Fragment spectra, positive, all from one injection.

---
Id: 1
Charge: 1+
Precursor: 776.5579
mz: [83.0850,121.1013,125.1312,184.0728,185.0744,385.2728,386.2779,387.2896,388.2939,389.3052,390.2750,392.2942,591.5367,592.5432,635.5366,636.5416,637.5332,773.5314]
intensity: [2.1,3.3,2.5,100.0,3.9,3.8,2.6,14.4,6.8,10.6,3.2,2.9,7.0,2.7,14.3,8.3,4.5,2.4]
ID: Ion formula C45H79NO7P+; adduct and structure open. Class: Glycerophospholipids. Confidence 0.98. It comes off at 9.8 min.
Annotated peaks: 184.0728 C5H15NO4P+; 387.2896 C25H39O3+; 389.3052 C25H41O3+; 591.5367 C38H71O4+; 636.5416 C39H75NO3P+

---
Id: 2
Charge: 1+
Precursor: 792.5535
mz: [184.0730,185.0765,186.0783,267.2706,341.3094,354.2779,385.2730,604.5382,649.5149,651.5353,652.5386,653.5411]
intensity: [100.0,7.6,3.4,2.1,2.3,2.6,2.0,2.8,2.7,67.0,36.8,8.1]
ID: Ion formula C45H79NO8P+; adduct and structure open. Class: Glycerophospholipids. Confidence 0.97. It comes off at 9.9 min.
Annotated peaks: 184.0730 C5H15NO4P+; 651.5353 C43H71O4+; 652.5386 C39H75NO4P+

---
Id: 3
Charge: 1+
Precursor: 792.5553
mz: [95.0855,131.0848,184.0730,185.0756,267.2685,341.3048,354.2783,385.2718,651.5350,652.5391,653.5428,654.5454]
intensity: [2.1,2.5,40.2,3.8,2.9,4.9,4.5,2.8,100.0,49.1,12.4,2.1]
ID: Ion formula C45H79NO8P+; adduct and structure open. Confidence 1.00. It comes off at 10.0 min.
Annotated peaks: 184.0730 C5H15NO4P+; 341.3048 C21H41O3+; 651.5350 C43H71O4+

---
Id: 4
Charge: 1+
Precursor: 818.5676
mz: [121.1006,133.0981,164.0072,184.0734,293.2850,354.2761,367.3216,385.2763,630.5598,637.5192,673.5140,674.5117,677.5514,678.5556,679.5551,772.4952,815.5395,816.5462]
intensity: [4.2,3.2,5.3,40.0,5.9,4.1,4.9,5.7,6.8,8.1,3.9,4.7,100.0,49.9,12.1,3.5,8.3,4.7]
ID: Ion formula C47H81NO8P+; adduct and structure open. Class: Glycerophospholipids. Confidence 0.98. It comes off at 10.0 min.
Annotated peaks: 121.1006 C9H13+; 184.0734 C5H15NO4P+; 293.2850 C20H37O+; 367.3216 C23H43O3+; 677.5514 C45H73O4+

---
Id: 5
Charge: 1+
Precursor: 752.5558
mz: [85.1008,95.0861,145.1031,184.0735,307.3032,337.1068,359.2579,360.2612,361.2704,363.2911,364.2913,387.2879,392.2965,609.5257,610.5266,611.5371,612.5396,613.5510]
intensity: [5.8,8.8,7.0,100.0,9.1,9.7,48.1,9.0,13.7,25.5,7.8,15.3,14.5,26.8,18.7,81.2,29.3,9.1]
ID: Ion formula C43H79NO7P+; adduct and structure open. Class: Glycerophospholipids. Confidence 0.92. It comes off at 10.1 min.
Annotated peaks: 85.1008 C6H13+; 95.0861 C7H11+; 359.2579 C23H35O3+; 361.2704 C23H37O3+; 387.2879 C25H39O3+; 610.5266 C37H73NO3P+; 611.5371 C41H71O3+

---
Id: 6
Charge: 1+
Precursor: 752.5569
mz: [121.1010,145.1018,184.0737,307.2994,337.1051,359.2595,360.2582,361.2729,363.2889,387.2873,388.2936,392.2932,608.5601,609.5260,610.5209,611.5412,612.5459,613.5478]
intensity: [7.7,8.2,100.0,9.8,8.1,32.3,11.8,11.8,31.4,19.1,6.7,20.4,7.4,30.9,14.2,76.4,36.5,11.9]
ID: Ion formula C43H79NO7P+; adduct and structure open. Confidence 0.92. It comes off at 10.1 min.
Annotated peaks: 121.1010 C9H13+; 145.1018 C11H13+; 307.2994 C21H39O+; 361.2729 C23H37O3+; 363.2889 C23H39O3+; 387.2873 C25H39O3+; 608.5601 C38H74NO4+; 609.5260 C41H69O3+; 611.5412 C41H71O3+

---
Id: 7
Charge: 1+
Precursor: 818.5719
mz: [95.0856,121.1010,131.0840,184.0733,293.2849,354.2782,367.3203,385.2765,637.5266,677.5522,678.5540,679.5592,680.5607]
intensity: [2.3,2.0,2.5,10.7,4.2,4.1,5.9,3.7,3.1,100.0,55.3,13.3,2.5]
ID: Ion formula C47H81NO8P+; adduct and structure open. Class: Glycerophospholipids. Confidence 0.98. It comes off at 10.2 min.
Annotated peaks: 184.0733 C5H15NO4P+; 293.2849 C20H37O+; 367.3203 C23H43O3+; 677.5522 C45H73O4+; 678.5540 C41H77NO4P+

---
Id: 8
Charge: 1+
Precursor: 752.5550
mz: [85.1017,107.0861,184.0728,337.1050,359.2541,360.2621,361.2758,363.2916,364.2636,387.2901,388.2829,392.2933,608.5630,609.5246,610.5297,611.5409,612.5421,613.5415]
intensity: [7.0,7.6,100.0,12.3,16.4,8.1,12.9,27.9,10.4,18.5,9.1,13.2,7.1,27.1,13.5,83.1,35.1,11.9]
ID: Ion formula C43H79NO7P+; adduct and structure open. Class: Glycerophospholipids. Confidence 0.92. It comes off at 10.2 min.
Annotated peaks: 85.1017 C6H13+; 107.0861 C8H11+; 184.0728 C5H15NO4P+; 359.2541 C23H35O3+; 360.2621 C19H39NO3P+; 364.2636 C25H34NO+; 387.2901 C25H39O3+; 388.2829 C24H38NO3+; 608.5630 C38H74NO4+; 611.5409 C41H71O3+

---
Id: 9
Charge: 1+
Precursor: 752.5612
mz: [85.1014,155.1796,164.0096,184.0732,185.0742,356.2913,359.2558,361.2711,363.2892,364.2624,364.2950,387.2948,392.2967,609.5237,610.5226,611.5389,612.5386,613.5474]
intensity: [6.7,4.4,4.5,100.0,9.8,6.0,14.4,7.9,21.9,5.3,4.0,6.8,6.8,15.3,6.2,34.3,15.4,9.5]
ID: Formula only (level 4): ion C43H79NO7P+; adduct uncertain. It comes off at 10.3 min.
Annotated peaks: 85.1014 C6H13+; 155.1796 C11H23+; 164.0096 C4H7NO4P+; 184.0732 C5H15NO4P+; 359.2558 C23H35O3+; 361.2711 C23H37O3+; 363.2892 C23H39O3+; 611.5389 C41H71O3+

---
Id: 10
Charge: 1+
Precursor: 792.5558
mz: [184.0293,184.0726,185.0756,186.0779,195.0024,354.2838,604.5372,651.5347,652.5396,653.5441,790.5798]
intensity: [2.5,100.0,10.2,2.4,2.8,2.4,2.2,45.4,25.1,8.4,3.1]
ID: Ion formula C45H79NO8P+; adduct and structure open. Class: Glycerophospholipids. Confidence 0.97. It comes off at 10.5 min.
Annotated peaks: 184.0726 C5H15NO4P+; 651.5347 C43H71O4+; 652.5396 C39H75NO4P+

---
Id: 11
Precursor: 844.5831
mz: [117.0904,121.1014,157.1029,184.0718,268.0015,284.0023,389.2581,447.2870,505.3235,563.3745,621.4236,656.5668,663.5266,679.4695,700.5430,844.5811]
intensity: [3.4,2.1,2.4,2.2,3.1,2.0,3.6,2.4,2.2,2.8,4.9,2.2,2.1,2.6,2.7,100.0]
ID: Unassigned. It comes off at 10.5 min.

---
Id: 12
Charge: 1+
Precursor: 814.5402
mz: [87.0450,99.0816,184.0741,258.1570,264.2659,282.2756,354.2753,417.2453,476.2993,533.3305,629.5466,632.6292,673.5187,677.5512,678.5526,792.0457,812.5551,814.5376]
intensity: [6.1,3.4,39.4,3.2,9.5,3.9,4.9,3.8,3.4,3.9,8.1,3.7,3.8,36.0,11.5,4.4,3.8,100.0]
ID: Level 4: C47H77NO8P+. It comes off at 10.6 min.
Annotated peaks: 87.0450 C4H7O2+; 99.0816 C6H11O+; 264.2659 C18H34N+; 629.5466 C41H73O4+; 673.5187 C45H69O4+; 677.5512 C45H73O4+; 814.5376 precursor

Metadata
MS platform: maXis
Run type: blank
Method: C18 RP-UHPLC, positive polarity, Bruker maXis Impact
Study: GFOP - Food - Plate5 meat
MassIVE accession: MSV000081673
